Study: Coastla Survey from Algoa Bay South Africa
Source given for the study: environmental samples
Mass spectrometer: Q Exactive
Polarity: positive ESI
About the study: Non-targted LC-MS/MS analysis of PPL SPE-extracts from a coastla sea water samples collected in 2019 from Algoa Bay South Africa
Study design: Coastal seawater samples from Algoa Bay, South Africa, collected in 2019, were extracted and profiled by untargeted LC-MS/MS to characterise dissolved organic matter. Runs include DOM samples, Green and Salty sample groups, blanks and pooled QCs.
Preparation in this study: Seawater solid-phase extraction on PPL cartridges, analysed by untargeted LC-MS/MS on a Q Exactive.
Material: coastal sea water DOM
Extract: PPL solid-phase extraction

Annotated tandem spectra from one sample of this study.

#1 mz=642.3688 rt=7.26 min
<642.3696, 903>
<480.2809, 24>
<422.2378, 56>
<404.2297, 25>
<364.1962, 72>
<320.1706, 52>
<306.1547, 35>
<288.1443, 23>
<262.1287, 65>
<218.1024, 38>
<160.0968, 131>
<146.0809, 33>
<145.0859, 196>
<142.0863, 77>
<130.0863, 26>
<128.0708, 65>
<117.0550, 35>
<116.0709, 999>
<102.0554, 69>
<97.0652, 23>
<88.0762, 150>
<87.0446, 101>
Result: Precursor ion composition C29H56NO14+; no structure assigned.
Peaks: 87.0446 = C4H7O2+; 88.0762 = C4H10NO+; 102.0554 = C4H8NO2+; 116.0709 = C5H10NO2+; 128.0708 = C6H10NO2+; 142.0863 = C7H12NO2+; 145.0859 = C7H13O3+; 160.0968 = C7H14NO3+; 262.1287 = C11H20NO6+; 320.1706 = C14H26NO7+; 364.1962 = C16H30NO8+; 642.3696 = precursor

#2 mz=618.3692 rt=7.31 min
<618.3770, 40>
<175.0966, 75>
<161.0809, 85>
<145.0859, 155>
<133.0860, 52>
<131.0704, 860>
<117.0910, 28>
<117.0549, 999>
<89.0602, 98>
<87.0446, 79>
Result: C27H56NO14+; most likely C27H52O14 as [M+NH4]+. No structure assigned. Likely class: Carboxylic acids and derivatives.
Possible structures (probability): 0.08 COC(=O)COCCOCCOCCOCCOCCOCCOCCOCCOCCOCC(=O)OC(C)(C)C as [M+NH4]+; 0.08 CCOC(=O)CCOCCOCCOCCOCCOCCOCCOCCOCCOCCOCCC(=O)OC as [M+NH4]+; 0.04 NCCOCCOCCOCCOCCOCCOCCOCCOCCOCCOCCOCCOCCC(=O)O as [M+H]+; 0.80 none of these
Peaks: 87.0446 = C4H7O2+; 89.0602 = C4H9O2+; 117.0549 = C5H9O3+; 131.0704 = C6H11O3+; 133.0860 = C6H13O3+; 145.0859 = C7H13O3+; 161.0809 = C7H13O4+; 175.0966 = C8H15O4+; 618.3770 = precursor

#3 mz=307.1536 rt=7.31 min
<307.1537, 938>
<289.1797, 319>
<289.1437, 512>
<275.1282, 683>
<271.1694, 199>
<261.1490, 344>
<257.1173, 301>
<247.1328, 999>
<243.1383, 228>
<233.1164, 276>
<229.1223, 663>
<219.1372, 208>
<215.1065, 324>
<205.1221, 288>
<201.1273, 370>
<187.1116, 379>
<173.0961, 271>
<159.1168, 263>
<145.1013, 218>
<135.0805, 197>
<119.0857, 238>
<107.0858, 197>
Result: Composition C17H23O5+; not identified further.
Peaks: 107.0858 = C8H11+; 119.0857 = C9H11+; 135.0805 = C9H11O+; 145.1013 = C11H13+; 159.1168 = C12H15+; 173.0961 = C12H13O+; 187.1116 = C13H15O+; 201.1273 = C14H17O+; 205.1221 = C13H17O2+; 215.1065 = C14H15O2+; 229.1223 = C15H17O2+; 243.1383 = C16H19O2+; 247.1328 = C15H19O3+; 257.1173 = C16H17O3+; 261.1490 = C16H21O3+; 275.1282 = C16H19O4+; 289.1437 = C17H21O4+; 307.1537 = precursor

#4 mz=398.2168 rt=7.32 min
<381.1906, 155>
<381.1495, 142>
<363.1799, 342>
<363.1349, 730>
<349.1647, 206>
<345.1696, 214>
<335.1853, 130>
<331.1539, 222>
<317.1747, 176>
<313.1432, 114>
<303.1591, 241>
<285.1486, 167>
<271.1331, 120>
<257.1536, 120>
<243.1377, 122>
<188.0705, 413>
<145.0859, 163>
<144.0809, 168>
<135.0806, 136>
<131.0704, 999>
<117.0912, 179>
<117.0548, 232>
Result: Composition C20H32NO7+; not identified further.
Peaks: 117.0548 = C5H9O3+; 117.0912 = C6H13O2+; 131.0704 = C6H11O3+; 135.0806 = C9H11O+; 145.0859 = C7H13O3+; 188.0705 = C11H10NO2+; 257.1536 = C17H21O2+; 271.1331 = C17H19O3+; 285.1486 = C18H21O3+; 303.1591 = C18H23O4+; 313.1432 = C19H21O4+; 317.1747 = C19H25O4+; 331.1539 = C19H23O5+; 335.1853 = C19H27O5+; 345.1696 = C20H25O5+; 349.1647 = C19H25O6+; 363.1799 = C20H27O6+; 381.1906 = C20H29O7+

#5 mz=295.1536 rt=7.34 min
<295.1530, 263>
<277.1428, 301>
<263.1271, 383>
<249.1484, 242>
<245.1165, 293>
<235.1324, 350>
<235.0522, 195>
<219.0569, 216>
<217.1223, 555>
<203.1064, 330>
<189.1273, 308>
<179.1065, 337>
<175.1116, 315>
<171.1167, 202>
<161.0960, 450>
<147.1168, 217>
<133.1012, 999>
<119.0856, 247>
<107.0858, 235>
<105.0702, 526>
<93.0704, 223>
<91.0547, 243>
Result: C16H23O5+; most likely C16H22O5 as [M+H]+. No structure assigned.
Peaks: 91.0547 = C7H7+; 93.0704 = C7H9+; 105.0702 = C8H9+; 107.0858 = C8H11+; 119.0856 = C9H11+; 133.1012 = C10H13+; 147.1168 = C11H15+; 161.0960 = C11H13O+; 171.1167 = C13H15+; 175.1116 = C12H15O+; 179.1065 = C11H15O2+; 189.1273 = C13H17O+; 203.1064 = C13H15O2+; 217.1223 = C14H17O2+; 235.1324 = C14H19O3+; 249.1484 = C15H21O3+; 295.1530 = precursor

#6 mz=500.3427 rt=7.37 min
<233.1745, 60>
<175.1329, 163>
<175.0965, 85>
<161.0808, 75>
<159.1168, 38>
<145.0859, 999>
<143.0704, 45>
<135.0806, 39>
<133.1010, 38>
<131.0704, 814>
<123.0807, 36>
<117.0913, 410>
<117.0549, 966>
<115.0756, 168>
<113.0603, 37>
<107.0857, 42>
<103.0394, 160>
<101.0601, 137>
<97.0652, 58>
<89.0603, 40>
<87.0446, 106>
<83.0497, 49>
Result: C23H50NO10+; most likely C23H46O10 as [M+NH4]+. No structure assigned.
Peaks: 83.0497 = C5H7O+; 87.0446 = C4H7O2+; 89.0603 = C4H9O2+; 97.0652 = C6H9O+; 101.0601 = C5H9O2+; 103.0394 = C4H7O3+; 107.0857 = C8H11+; 115.0756 = C6H11O2+; 117.0549 = C5H9O3+; 117.0913 = C6H13O2+; 131.0704 = C6H11O3+; 143.0704 = C7H11O3+; 145.0859 = C7H13O3+; 161.0808 = C7H13O4+; 175.0965 = C8H15O4+; 175.1329 = C9H19O3+; 233.1745 = C12H25O4+

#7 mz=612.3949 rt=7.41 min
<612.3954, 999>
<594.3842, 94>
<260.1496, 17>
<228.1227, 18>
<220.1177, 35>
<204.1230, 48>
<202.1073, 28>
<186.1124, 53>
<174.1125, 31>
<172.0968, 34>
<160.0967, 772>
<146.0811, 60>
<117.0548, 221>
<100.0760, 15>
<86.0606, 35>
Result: Formula only (level 4): C29H57NO12, [M+H]+.
Peaks: 86.0606 = C4H8NO+; 117.0548 = C5H9O3+; 146.0811 = C6H12NO3+; 160.0967 = C7H14NO3+; 172.0968 = C8H14NO3+; 186.1124 = C9H16NO3+; 204.1230 = C9H18NO4+; 220.1177 = C9H18NO5+; 594.3842 = C29H56NO11+; 612.3954 = precursor

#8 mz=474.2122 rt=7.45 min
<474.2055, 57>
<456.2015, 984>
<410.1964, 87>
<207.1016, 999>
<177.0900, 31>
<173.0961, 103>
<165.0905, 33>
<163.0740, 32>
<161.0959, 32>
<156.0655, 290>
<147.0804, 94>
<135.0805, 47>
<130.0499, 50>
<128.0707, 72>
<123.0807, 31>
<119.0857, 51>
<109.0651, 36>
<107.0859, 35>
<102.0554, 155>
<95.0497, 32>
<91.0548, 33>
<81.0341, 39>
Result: C25H32NO8+; most likely C25H31NO8 as [M+H]+. No structure assigned.
Peaks: 102.0554 = C4H8NO2+; 119.0857 = C9H11+; 128.0707 = C6H10NO2+; 130.0499 = C5H8NO3+; 135.0805 = C9H11O+; 147.0804 = C10H11O+; 156.0655 = C7H10NO3+; 173.0961 = C12H13O+; 207.1016 = C12H15O3+; 410.1964 = C24H28NO5+; 456.2015 = C25H30NO7+

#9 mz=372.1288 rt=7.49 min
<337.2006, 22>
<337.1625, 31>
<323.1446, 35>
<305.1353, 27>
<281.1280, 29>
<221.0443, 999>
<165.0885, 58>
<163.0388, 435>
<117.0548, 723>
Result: C16H22NO9+; most likely C16H18O9 as [M+NH4]+. No structure assigned.
Peaks: 117.0548 = C5H9O3+; 163.0388 = C9H7O3+; 221.0443 = C11H9O5+

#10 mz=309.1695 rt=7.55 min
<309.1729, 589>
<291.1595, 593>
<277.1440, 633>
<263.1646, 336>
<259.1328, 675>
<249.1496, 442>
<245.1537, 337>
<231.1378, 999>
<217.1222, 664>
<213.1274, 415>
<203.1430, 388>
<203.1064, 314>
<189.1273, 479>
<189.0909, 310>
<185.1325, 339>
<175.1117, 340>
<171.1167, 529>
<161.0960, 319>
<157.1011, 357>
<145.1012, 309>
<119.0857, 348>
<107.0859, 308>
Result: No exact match. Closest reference: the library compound, COC(=O)C1=CC(O)C23OOC1CC2(C)CCC3C(C)C ([M+H]+ 297.1697), shifted by +12.0000 (+C). So [M+H]+ of C17H24O5. Treat the relationship as a lead only.
Peaks: 107.0859 = C8H11+; 119.0857 = C9H11+; 145.1012 = C11H13+; 157.1011 = C12H13+; 171.1167 = C13H15+; 175.1117 = C12H15O+; 185.1325 = C14H17+; 189.1273 = C13H17O+; 203.1430 = C14H19O+; 213.1274 = C15H17O+; 217.1222 = C14H17O2+; 231.1378 = C15H19O2+; 259.1328 = C16H19O3+; 277.1440 = C16H21O4+; 291.1595 = C17H23O4+; 309.1729 = precursor

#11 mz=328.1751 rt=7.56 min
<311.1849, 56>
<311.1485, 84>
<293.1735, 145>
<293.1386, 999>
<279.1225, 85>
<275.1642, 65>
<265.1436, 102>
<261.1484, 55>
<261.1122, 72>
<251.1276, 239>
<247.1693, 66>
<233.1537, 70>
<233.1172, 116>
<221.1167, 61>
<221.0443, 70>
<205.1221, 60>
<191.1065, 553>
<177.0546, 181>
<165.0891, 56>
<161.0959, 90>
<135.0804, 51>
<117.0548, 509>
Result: C16H26NO6+; most likely C16H22O6 as [M+NH4]+. No structure assigned.
Peaks: 117.0548 = C5H9O3+; 135.0804 = C9H11O+; 161.0959 = C11H13O+; 177.0546 = C10H9O3+; 191.1065 = C12H15O2+; 205.1221 = C13H17O2+; 221.1167 = C13H17O3+; 233.1172 = C14H17O3+; 233.1537 = C15H21O2+; 251.1276 = C14H19O4+; 261.1122 = C15H17O4+; 265.1436 = C15H21O4+; 279.1225 = C15H19O5+; 293.1386 = C16H21O5+; 311.1485 = C16H23O6+

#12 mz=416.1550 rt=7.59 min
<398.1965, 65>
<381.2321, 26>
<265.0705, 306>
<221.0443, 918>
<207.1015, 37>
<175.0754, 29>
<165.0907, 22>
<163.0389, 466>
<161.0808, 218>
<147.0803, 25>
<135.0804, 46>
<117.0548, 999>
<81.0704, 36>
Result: C18H26NO10+; most likely C18H22O10 as [M+NH4]+. No structure assigned.
Peaks: 117.0548 = C5H9O3+; 135.0804 = C9H11O+; 161.0808 = C7H13O4+; 163.0389 = C9H7O3+; 221.0443 = C11H9O5+; 265.0705 = C13H13O6+

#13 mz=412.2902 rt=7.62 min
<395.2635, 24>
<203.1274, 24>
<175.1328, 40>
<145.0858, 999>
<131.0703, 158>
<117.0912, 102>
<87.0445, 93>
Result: C19H42NO8+; most likely C19H38O8 as [M+NH4]+. No structure assigned.
Peaks: 87.0445 = C4H7O2+; 117.0912 = C6H13O2+; 131.0703 = C6H11O3+; 145.0858 = C7H13O3+

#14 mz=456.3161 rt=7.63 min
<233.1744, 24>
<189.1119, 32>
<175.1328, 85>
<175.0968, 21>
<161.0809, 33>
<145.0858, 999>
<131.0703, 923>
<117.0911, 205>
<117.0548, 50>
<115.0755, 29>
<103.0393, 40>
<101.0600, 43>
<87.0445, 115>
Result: C21H46NO9+; most likely C21H42O9 as [M+NH4]+. No structure assigned.
Peaks: 87.0445 = C4H7O2+; 101.0600 = C5H9O2+; 117.0548 = C5H9O3+; 117.0911 = C6H13O2+; 131.0703 = C6H11O3+; 145.0858 = C7H13O3+; 175.1328 = C9H19O3+

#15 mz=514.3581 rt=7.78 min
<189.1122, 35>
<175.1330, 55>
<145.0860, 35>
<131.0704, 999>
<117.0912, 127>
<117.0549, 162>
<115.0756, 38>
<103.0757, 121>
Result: C24H52NO10+; most likely C24H48O10 as [M+NH4]+. No structure assigned. Likely class: Organooxygen compounds.
Possible structures for C24H48O10 [M+NH4]+ (probability): 0.13 CC(O)COC(C)COC(C)COC(C)COC(C)COC(C)COC(C)COC(C)C(=O)O (in silico); 0.10 CC(O)COC(C)COC(C)COC(C)COC(C)COC(C)COC(C)COCCC(=O)O; 0.04 CC(O)COC(C)COC(C)COC(C)C(=O)OC(C)COC(C)COC(C)COC(C)CO; 0.73 none of these
Peaks: 103.0757 = C5H11O2+; 117.0549 = C5H9O3+; 117.0912 = C6H13O2+; 131.0704 = C6H11O3+; 175.1330 = C9H19O3+

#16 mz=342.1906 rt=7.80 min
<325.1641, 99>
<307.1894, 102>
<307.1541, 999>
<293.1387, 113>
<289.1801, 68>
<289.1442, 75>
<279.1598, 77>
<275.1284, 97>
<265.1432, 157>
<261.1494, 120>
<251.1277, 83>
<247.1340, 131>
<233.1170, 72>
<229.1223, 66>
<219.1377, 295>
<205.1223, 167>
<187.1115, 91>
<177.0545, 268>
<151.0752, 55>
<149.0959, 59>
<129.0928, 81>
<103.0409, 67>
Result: C17H28NO6+; most likely C17H24O6 as [M+NH4]+. No structure assigned.
Peaks: 149.0959 = C10H13O+; 151.0752 = C9H11O2+; 177.0545 = C10H9O3+; 187.1115 = C13H15O+; 205.1223 = C13H17O2+; 219.1377 = C14H19O2+; 229.1223 = C15H17O2+; 233.1170 = C14H17O3+; 247.1340 = C15H19O3+; 251.1277 = C14H19O4+; 261.1494 = C16H21O3+; 265.1432 = C15H21O4+; 275.1284 = C16H19O4+; 279.1598 = C16H23O4+; 289.1442 = C17H21O4+; 293.1387 = C16H21O5+; 307.1541 = C17H23O5+

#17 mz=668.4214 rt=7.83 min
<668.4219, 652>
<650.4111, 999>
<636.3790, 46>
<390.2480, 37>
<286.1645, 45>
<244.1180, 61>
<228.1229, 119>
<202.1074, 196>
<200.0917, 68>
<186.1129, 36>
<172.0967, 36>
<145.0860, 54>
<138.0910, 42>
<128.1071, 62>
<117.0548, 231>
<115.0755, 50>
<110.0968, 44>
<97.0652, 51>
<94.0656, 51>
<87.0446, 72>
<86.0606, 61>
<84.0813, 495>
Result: Tentative composition C32H62NO13+.
Peaks: 84.0813 = C5H10N+; 86.0606 = C4H8NO+; 87.0446 = C4H7O2+; 94.0656 = C6H8N+; 97.0652 = C6H9O+; 110.0968 = C7H12N+; 115.0755 = C6H11O2+; 117.0548 = C5H9O3+; 128.1071 = C7H14NO+; 138.0910 = C8H12NO+; 145.0860 = C7H13O3+; 200.0917 = C9H14NO4+; 202.1074 = C9H16NO4+; 228.1229 = C11H18NO4+; 244.1180 = C11H18NO5+; 286.1645 = C14H24NO5+; 650.4111 = C32H60NO12+; 668.4219 = precursor

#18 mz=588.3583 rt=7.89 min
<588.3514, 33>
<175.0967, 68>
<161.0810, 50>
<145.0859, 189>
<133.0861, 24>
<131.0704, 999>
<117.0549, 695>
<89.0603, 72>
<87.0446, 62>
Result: C26H54NO13+; most likely C26H50O13 as [M+NH4]+. No structure assigned. Likely class: Carboxylic acids and derivatives.
Possible structures for C26H50O13 [M+NH4]+ (probability): 0.13 CCOC(=O)CCOCCOCCOCCOCCOCCOCCOCCOCCOCCC(=O)OCC; 0.09 COC(=O)CCOCCOCCOCCOCCOCCOCCOCCOCCOCC(=O)OC(C)(C)C; 0.78 none of these
Peaks: 87.0446 = C4H7O2+; 89.0603 = C4H9O2+; 117.0549 = C5H9O3+; 131.0704 = C6H11O3+; 145.0859 = C7H13O3+; 161.0810 = C7H13O4+; 175.0967 = C8H15O4+

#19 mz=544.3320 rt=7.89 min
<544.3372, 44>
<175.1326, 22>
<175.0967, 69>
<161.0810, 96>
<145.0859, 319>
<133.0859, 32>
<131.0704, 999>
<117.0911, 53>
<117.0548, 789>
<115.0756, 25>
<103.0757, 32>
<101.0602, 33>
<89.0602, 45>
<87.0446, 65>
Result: C24H50NO12+; most likely C24H46O12 as [M+NH4]+. No structure assigned.
Peaks: 87.0446 = C4H7O2+; 89.0602 = C4H9O2+; 117.0548 = C5H9O3+; 117.0911 = C6H13O2+; 131.0704 = C6H11O3+; 145.0859 = C7H13O3+; 161.0810 = C7H13O4+; 175.0967 = C8H15O4+; 544.3372 = precursor

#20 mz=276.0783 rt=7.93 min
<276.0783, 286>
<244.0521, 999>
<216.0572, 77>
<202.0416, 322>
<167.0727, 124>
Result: C15H15ClNO2+; most likely C15H14ClNO2 as [M+H]+. No structure assigned.
Possible structures for C15H14ClNO2 [M+H]+ (probability): 0.20 methyl 3-(4-chlorophenyl)-3-pyridin-2-ylpropanoate, COC(=O)CC(c1ccc(Cl)cc1)c1ccccn1 (in silico); 0.80 none of these
Peaks: 167.0727 = C12H9N+•; 202.0416 = C12H9ClN+; 216.0572 = C13H11ClN+; 244.0521 = C14H11ClNO+; 276.0783 = precursor

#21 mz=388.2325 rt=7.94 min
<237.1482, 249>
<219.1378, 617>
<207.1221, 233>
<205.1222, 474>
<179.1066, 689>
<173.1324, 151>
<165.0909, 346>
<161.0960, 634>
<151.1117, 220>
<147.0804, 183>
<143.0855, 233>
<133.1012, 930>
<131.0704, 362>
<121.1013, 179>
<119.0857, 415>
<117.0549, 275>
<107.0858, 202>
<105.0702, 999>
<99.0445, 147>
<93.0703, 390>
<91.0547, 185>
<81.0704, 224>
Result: C19H34NO7+; most likely C19H30O7 as [M+NH4]+. No structure assigned.
Peaks: 81.0704 = C6H9+; 91.0547 = C7H7+; 93.0703 = C7H9+; 99.0445 = C5H7O2+; 105.0702 = C8H9+; 107.0858 = C8H11+; 117.0549 = C5H9O3+; 119.0857 = C9H11+; 121.1013 = C9H13+; 131.0704 = C6H11O3+; 133.1012 = C10H13+; 143.0855 = C11H11+; 147.0804 = C10H11O+; 151.1117 = C10H15O+; 161.0960 = C11H13O+; 165.0909 = C10H13O2+; 173.1324 = C13H17+; 179.1066 = C11H15O2+; 205.1222 = C13H17O2+; 207.1221 = C9H19O5+; 237.1482 = C14H21O3+

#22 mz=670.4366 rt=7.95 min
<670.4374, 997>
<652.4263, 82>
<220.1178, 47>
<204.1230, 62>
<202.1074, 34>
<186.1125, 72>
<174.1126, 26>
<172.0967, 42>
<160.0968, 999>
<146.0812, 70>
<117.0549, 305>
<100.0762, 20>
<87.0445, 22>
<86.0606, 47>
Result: Precursor ion composition C32H64NO13+; no structure assigned.
Peaks: 86.0606 = C4H8NO+; 117.0549 = C5H9O3+; 146.0812 = C6H12NO3+; 160.0968 = C7H14NO3+; 172.0967 = C8H14NO3+; 186.1125 = C9H16NO3+; 204.1230 = C9H18NO4+; 220.1178 = C9H18NO5+; 652.4263 = C32H62NO12+; 670.4374 = precursor

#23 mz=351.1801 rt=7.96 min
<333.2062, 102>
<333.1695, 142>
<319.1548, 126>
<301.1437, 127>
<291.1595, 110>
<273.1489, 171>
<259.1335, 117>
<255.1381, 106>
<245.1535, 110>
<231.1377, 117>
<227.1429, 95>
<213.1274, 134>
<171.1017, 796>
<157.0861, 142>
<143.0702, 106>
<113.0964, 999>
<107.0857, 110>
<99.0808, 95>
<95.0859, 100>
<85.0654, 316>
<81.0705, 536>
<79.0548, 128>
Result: Composition C19H27O6+; not identified further.
Peaks: 79.0548 = C6H7+; 81.0705 = C6H9+; 85.0654 = C5H9O+; 95.0859 = C7H11+; 99.0808 = C6H11O+; 107.0857 = C8H11+; 113.0964 = C7H13O+; 143.0702 = C7H11O3+; 157.0861 = C8H13O3+; 171.1017 = C9H15O3+; 213.1274 = C15H17O+; 227.1429 = C16H19O+; 231.1377 = C15H19O2+; 245.1535 = C16H21O2+; 255.1381 = C17H19O2+; 259.1335 = C16H19O3+; 273.1489 = C17H21O3+; 291.1595 = C17H23O4+; 301.1437 = C18H21O4+; 319.1548 = C18H23O5+; 333.1695 = C19H25O5+

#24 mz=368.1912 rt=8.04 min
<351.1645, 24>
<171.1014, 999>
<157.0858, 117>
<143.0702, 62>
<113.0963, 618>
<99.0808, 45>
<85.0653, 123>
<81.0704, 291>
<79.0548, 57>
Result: C15H30NO9+; most likely C15H26O9 as [M+NH4]+. No structure assigned.
Possible structures for C15H26O9 [M+NH4]+ (probability): 0.15 2,2-bis(ethoxycarbonyloxymethyl)butyl ethyl carbonate, CCOC(=O)OCC(CC)(COC(=O)OCC)COC(=O)OCC; 0.85 none of these
Peaks: 79.0548 = C6H7+; 81.0704 = C6H9+; 85.0653 = C5H9O+; 99.0808 = C6H11O+; 113.0963 = C7H13O+; 143.0702 = C7H11O3+; 157.0858 = C8H13O3+; 171.1014 = C9H15O3+

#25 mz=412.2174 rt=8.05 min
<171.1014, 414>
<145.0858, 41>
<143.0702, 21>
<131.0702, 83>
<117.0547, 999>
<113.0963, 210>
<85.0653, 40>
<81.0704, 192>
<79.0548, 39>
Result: C17H34NO10+; most likely C17H30O10 as [M+NH4]+. No structure assigned.
Peaks: 81.0704 = C6H9+; 85.0653 = C5H9O+; 113.0963 = C7H13O+; 117.0547 = C5H9O3+; 131.0702 = C6H11O3+; 145.0858 = C7H13O3+; 171.1014 = C9H15O3+
